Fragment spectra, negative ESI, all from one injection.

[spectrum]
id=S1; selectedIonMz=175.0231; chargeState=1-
- 59.0123; 15 (C2H3O2-)
- 71.0122; 34 (C3H3O2-)
- 87.0071; 52 (C3H3O3-)
- 115.0020; 100 (C4H3O4-)
- 175.0231; 22 (precursor)
Call: C6H8O6, seen as [M-H]-. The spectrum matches Ascorbic acid, O=C1OC(C(O)CO)C(O)=C1O (MSI level 2). Could also be OCC(O)c1oc(O)c(O)c1O. It comes off at 457 s. CE 35.

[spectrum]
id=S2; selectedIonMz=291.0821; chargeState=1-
- 75.0071; 14 (C2H3O3-)
- 88.0387; 67 (C3H6NO2-)
- 114.0544; 11 (C5H8NO2-)
- 132.0284; 10
- 143.0808; 13
- 157.0965; 64
- 159.1122; 100
- 171.0759; 13 (C7H11N2O3-)
- 185.0913; 14 (C8H13N2O3-)
- 187.0707; 18 (C7H11N2O4-)
- 201.0864; 33 (C8H13N2O4-)
- 215.0659; 21 (C8H11N2O5-)
- 273.0715; 29 (C10H13N2O7-)
- 291.0817; 22 (precursor)
Call: Putatively EDTA (C10H16N2O8, [M-H]-): O=C(O)CN(CCN(CC(=O)O)CC(=O)O)CC(=O)O Isomers are not excluded. It comes off at 466 s. CE 35.

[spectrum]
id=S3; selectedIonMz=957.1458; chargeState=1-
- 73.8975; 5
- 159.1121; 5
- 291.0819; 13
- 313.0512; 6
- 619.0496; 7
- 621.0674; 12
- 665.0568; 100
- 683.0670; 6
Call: Not annotated. It comes off at 487 s. CE 35.

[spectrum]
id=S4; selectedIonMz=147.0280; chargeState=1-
- 57.0331; 12 (C3H5O-)
- 59.0123; 14 (C2H3O2-)
- 71.0122; 6 (C3H3O2-)
- 72.9915; 4 (C2HO3-)
- 75.0072; 6 (C2H3O3-)
- 85.0278; 59 (C4H5O2-)
- 87.0071; 100 (C3H3O3-)
- 101.0228; 7 (C4H5O3-)
- 103.0384; 11
- 129.0176; 25
- 147.0283; 85 (precursor)
Call: Ion formula C5H7O5-; adduct and structure open. It comes off at 490 s. CE 35.

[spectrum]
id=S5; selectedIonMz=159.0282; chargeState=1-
- 59.0123; 100 (C2H3O2- acetate or sugar cross-ring ion)
- 87.0435; 14 (C4H7O2- from *CCCC(=O)O)
- 97.0279; 5 (C5H5O2-)
- 115.0384; 49
- 116.0700; 10
- 142.0490; 8
- 159.0280; 14 (precursor)
Call: Neutral formula C6H8O5 ([M-H]-); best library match 2-oxoadipate, SMILES O=C(O)CCCC(=O)C(=O)O. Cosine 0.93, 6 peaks. It comes off at 497 s. CE 35.

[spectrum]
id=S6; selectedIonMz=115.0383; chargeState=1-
- 60.9916; 17 (CHO3-)
- 72.9680; 5
- 73.0279; 100 (C3H5O2-)
Call: Ion formula C5H7O3-; adduct and structure open. May be an in-source fragment. It comes off at 497 s. CE 35.

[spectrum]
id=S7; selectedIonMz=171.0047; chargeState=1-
- 78.9574; 100 (O3P-)
- 96.9679; 7
- 171.0052; 11 (precursor)
Call: Likely formula C3H9O6P ([M-H]-, ion C3H8O6P-). It comes off at 500 s. CE 35.
Chance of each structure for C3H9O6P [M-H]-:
- 42% Glycerol 3-phosphate, O=P(O)(O)OCC(O)CO
- 23% Glycerol 2-phosphate, O=P(O)(O)OC(CO)CO
- 35% none of these

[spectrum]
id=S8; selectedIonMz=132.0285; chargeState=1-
- 71.0121; 10
- 88.0388; 100 (C3H6NO2-)
- 114.0187; 6 (C4H4NO3-)
- 115.0022; 25 (C4H3O4-)
- 132.0284; 38
Call: Ion formula C4H6NO4-; adduct and structure open. It comes off at 500 s. CE 35.

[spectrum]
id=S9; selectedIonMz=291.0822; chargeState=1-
- 75.0071; 13 (C2H3O3-)
- 88.0388; 70 (C3H6NO2-)
- 114.0545; 9 (C5H8NO2-)
- 132.0285; 12
- 143.0809; 12 (C6H11N2O2-)
- 157.0966; 66 (C7H13N2O2-)
- 159.1123; 100 (C7H15N2O2-)
- 171.0759; 13 (C7H11N2O3-)
- 185.0917; 11 (C8H13N2O3-)
- 187.0710; 16 (C7H11N2O4-)
- 201.0866; 29 (C8H13N2O4-)
- 215.0661; 21 (C8H11N2O5-)
- 273.0718; 26 (C10H13N2O7-)
- 291.0821; 21 (precursor)
Call: Neutral formula C10H16N2O8 ([M-H]-); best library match EDTA, SMILES O=C(O)CN(CCN(CC(=O)O)CC(=O)O)CC(=O)O. It comes off at 503 s. CE 35.

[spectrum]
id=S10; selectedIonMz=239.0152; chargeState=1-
- 64.9509; 5 (HS2-)
- 74.0053; 66 (C2H4NS-)
- 86.0231; 12 (C3H4NO2-)
- 117.9952; 4 (C3H4NO2S-)
- 120.0108; 100
- 151.9830; 9 (C3H6NO2S2-)
- 223.0272; 5
Call: C6H12N2O4S2, seen as [M-H]-. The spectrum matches Cystine, NC(CSSCC(N)C(=O)O)C(=O)O (MSI level 2). It comes off at 512 s. CE 35.

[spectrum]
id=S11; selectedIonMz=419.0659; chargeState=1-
- 57.0331; 29 (C3H5O-)
- 71.0123; 5 (C3H3O2-)
- 75.0071; 6
- 83.0122; 5
- 85.0278; 18 (C4H5O2-)
- 87.0071; 100 (C3H3O3-)
- 89.0229; 5 (C3H5O3-)
- 101.0227; 17
- 111.0071; 18 (C5H3O3-)
- 129.0175; 82
- 147.0282; 70 (C5H7O5-)
- 191.0181; 51 (C6H7O7-)
Call: Ion formula C12H19O16-; adduct and structure open. It comes off at 513 s. CE 35.
Chance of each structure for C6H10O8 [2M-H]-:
- 30% Mucic acid, O=C(O)C(O)C(O)C(O)C(O)C(=O)O
- 8% O=C(O)C1(O)OC1(O)C(O)C(O)CO
- 4% 2,3,4,4-tetrahydroxyhexanedioic acid, O=C(O)CC(O)(O)C(O)C(O)C(=O)O
- 58% none of these

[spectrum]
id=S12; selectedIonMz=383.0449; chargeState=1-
- 57.0331; 19 (C3H5O-)
- 71.0122; 8 (C3H3O2-)
- 83.0121; 6
- 85.0279; 8 (C4H5O2-)
- 87.0071; 100 (C3H3O3-)
- 101.0227; 13 (C4H5O3-)
- 111.0072; 12 (C5H3O3-)
- 129.0176; 24
- 147.0282; 16 (C5H7O5-)
- 191.0183; 5 (C6H7O7-)
Call: Ion formula C12H15O14-; adduct and structure open. It comes off at 516 s. CE 35.
Chance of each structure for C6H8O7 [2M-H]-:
- 30% O=C(O)C(=O)C(=O)C(O)C(O)CO
- 4% O=C(O)C1(O)OC(CO)C(O)C1=O
- 66% none of these

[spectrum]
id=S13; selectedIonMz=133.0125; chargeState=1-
- 71.0123; 47 (C3H3O2-)
- 72.9915; 10 (C2HO3-)
- 89.0228; 8 (C3H5O3-)
- 115.0020; 100 (C4H3O4-)
- 116.0054; 10
- 133.0125; 40
Call: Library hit: Malic acid; C4H6O5; [M-H]-; OC(=O)CC(O)C(=O)O. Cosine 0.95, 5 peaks. It comes off at 535 s. CE 35.

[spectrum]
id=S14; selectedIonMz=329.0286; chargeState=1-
- 185.9704; 33 (C4HN3O4P-)
- 187.9863; 9 (C4H3N3O4P-)
- 214.0020; 94 (C6H5N3O4P-)
- 230.9950; 5
- 237.0182; 12
- 243.0288; 6 (C7H8N4O4P-)
- 255.0284; 15 (C8H8N4O4P-)
- 257.0440; 15
- 267.0287; 15 (C9H8N4O4P-)
- 283.0235; 42 (C9H8N4O5P-)
- 285.0395; 8 (C9H10N4O5P-)
- 301.0339; 100 (C9H10N4O6P-)
- 311.0182; 29 (C10H8N4O6P-)
- 329.0294; 10 (precursor)
Call: Ion formula C10H10N4O7P-; adduct and structure open. Another ion of the same compound would help confirm this. It comes off at 541 s. CE 35.

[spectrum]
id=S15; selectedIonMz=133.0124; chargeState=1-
- 71.0122; 45 (C3H3O2-)
- 72.9915; 11 (C2HO3-)
- 89.0228; 8 (C3H5O3-)
- 115.0020; 100 (C4H3O4-)
- 116.0053; 10
- 133.0125; 37
Call: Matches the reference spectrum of Malic acid. Formula C4H6O5, ion [M-H]-, structure O=C(O)CC(O)C(=O)O. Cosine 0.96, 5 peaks. It comes off at 560 s. CE 35.

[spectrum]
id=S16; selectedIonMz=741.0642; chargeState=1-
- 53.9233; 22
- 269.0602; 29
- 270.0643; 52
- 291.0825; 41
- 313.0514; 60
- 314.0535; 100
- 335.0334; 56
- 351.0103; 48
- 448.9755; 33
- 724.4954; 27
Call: Not annotated. It comes off at 563 s. CE 35.

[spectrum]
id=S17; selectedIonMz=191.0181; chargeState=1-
- 57.0330; 8 (C3H5O-)
- 85.0278; 33
- 87.0071; 92 (C3H3O3-)
- 88.0105; 4
- 111.0071; 100 (C5H3O3-)
- 112.0105; 6
- 129.0175; 12
- 191.0187; 7 (precursor)
Call: Putatively Citric acid (C6H8O7, [M-H]-): C(C(=O)O)C(O)(CC(=O)O)C(=O)O Isomers are not excluded. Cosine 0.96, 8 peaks. It comes off at 569 s. CE 35.

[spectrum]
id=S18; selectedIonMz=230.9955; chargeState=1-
- 107.0486; 12 (C7H7O-)
- 151.0384; 100 (C8H7O3-)
- 230.9957; 18 (precursor)
Call: Likely formula C8H8O6S ([M-H]-, ion C8H7O6S-). It comes off at 579 s. CE 35.
Chance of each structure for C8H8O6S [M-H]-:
- 35% 2-[4-(sulfooxy)phenyl]acetic acid, O=C(O)Cc1ccc(OS(=O)(=O)O)cc1
- 4% 3-Hydroxyphenylaceitic acid sulfate, O=C(O)Cc1cccc(OS(=O)(=O)O)c1
- 61% none of these

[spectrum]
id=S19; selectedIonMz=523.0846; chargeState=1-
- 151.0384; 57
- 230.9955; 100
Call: No confident match or formula. It comes off at 591 s. CE 35.

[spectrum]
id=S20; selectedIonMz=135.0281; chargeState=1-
- 59.0123; 5 (C2H3O2- acetate or sugar cross-ring ion)
- 71.0121; 5
- 72.9915; 18 (C2HO3-)
- 75.0071; 100 (C2H3O3-)
- 89.0227; 13
- 117.0177; 4 (C4H5O4-)
- 135.0281; 72
Call: Neutral formula C4H8O5 ([M-H]-); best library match Threonic acid, SMILES O=C(O)C(O)C(O)CO. A positional isomer or stereoisomer could give the same spectrum. It comes off at 593 s. CE 35.

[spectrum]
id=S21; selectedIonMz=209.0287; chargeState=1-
- 59.0124; 9 (C2H3O2-)
- 71.0122; 13 (C3H3O2-)
- 72.9914; 11
- 75.0071; 100 (C2H3O3-)
- 85.0279; 85 (C4H5O2-)
- 87.0071; 79 (C3H3O3-)
- 89.0227; 14
- 100.9864; 45 (C3HO4-)
- 118.9969; 27 (C3H3O5-)
- 129.0178; 30 (C5H5O4-)
- 133.0125; 14
- 165.0389; 35 (C5H9O6-)
- 191.0185; 10 (C6H7O7-)
- 209.0290; 11 (precursor)
Call: Likely formula C6H10O8 ([M-H]-, ion C6H9O8-). It comes off at 600 s. CE 35.
Chance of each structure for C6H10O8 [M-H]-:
- 12% 2-hydroxy-2-(1,2,3-trihydroxypropyl)propanedioic acid, O=C(O)C(O)(C(=O)O)C(O)C(O)CO
- 3% Mucic acid, O=C(O)C(O)C(O)C(O)C(O)C(=O)O
- 85% none of these

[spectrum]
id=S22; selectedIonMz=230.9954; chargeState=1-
- 107.0485; 11
- 151.0384; 100 (C8H7O3-)
- 230.9957; 19 (precursor)
Call: Likely formula C8H8O6S ([M-H]-, ion C8H7O6S-). It comes off at 603 s. CE 35.
Chance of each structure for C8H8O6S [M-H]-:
- 35% 2-[4-(sulfooxy)phenyl]acetic acid, O=C(O)Cc1ccc(OS(=O)(=O)O)cc1
- 4% 3-Hydroxyphenylaceitic acid sulfate, O=C(O)Cc1cccc(OS(=O)(=O)O)c1
- 61% none of these

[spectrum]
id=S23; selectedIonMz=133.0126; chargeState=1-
- 71.0122; 41 (C3H3O2-)
- 72.9916; 9 (C2HO3-)
- 89.0226; 6
- 115.0020; 100 (C4H3O4-)
- 116.0053; 10
- 133.0125; 35
Call: Ion formula C4H5O5-; adduct and structure open. It comes off at 610 s. CE 35.

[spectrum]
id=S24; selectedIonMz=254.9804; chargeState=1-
- 71.0122; 6 (C3H3O2-)
- 115.0020; 26 (C4H3O4-)
- 175.0231; 100 (C6H7O6-)
Call: Likely formula C6H8O9S ([M-H]-, ion C6H7O9S-). It comes off at 613 s. CE 35.
Chance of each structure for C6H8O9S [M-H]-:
- 26% ascorbic acid 2-sulfate, O=C1OC(C(O)CO)C(O)=C1OS(=O)(=O)O
- 8% Ascorbic acid 3-sulfate, O=C1OC(C(O)CO)C(OS(=O)(=O)O)=C1O
- 66% none of these

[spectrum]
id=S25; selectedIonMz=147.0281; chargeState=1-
- 57.0330; 24 (C3H5O-)
- 59.0123; 24 (C2H3O2- acetate or sugar cross-ring ion)
- 85.0279; 48 (C4H5O2-)
- 87.0072; 100 (C3H3O3-)
- 92.0418; 20
- 129.0177; 22 (C5H5O4-)
- 147.0280; 95
Call: C5H8O5, seen as [M-H]-. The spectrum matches Citramalic acid, CC(O)(CC(=O)O)C(=O)O (MSI level 2). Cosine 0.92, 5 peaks. It comes off at 616 s. CE 35.

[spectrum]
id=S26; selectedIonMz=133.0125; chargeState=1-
- 52.9741; 4
- 71.0123; 53 (C3H3O2-)
- 72.0157; 9
- 88.0380; 9
- 89.0229; 10 (C3H5O3-)
- 96.9681; 5
- 115.0020; 100 (C4H3O4-)
- 116.0053; 11
- 133.0125; 42
Call: Ion formula C4H5O5-; adduct and structure open. It comes off at 634 s. CE 35.

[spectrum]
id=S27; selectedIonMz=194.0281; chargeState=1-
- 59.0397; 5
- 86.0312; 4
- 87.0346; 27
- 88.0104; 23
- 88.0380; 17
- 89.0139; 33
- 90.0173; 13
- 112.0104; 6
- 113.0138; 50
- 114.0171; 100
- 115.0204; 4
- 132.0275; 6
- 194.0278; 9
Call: Not annotated. It comes off at 647 s. CE 35.

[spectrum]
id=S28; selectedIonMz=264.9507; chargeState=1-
- 50.0635; 8
- 72.9209; 9
- 78.9574; 98 (O3P-)
- 105.9170; 10
- 131.9295; 10
- 136.9633; 11
- 158.9238; 18 (HO6P2-)
- 166.9737; 100 (C3H4O6P-)
- 176.9344; 14 (H3O7P2-)
- 184.9841; 12 (C3H6O7P-)
- 230.8887; 11
Call: Tentative: 2,3-bisphospho-D-glycerate (C3H8O10P2, [M-H]-), P(=O)(O)(O)OC(COP(=O)(O)O)C(=O)O, or a close isomer. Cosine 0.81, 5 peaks. It comes off at 663 s. CE 40.

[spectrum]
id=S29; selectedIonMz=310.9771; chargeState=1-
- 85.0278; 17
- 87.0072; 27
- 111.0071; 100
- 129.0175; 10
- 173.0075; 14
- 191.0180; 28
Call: No confident match or formula. It comes off at 666 s. CE 40.

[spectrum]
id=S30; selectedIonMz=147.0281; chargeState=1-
- 85.0277; 70
- 87.0072; 60 (C3H3O3-)
- 101.0233; 28 (C4H5O3-)
- 103.0384; 34 (C4H7O3-)
- 129.0177; 100 (C5H5O4-)
- 147.0277; 69
Call: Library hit: Citramalic acid; C5H8O5; [M-H]-; CC(O)(CC(=O)O)C(=O)O. Could also be 3-Hydroxyglutaric acid (O=C(O)CC(O)CC(=O)O). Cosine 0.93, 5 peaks. It comes off at 690 s. CE 35.

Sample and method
Organism: Mus musculus
Mass spectrometer: Thermo Q Exactive Orbitrap
This injection: genotype: Akita diabetic dam; time: embryonic day 18; treatment: 13C-glucose infusion of dam for 3 hours; material: maternal serum; health: diabetic pregnancy (hyperglycemic)
Data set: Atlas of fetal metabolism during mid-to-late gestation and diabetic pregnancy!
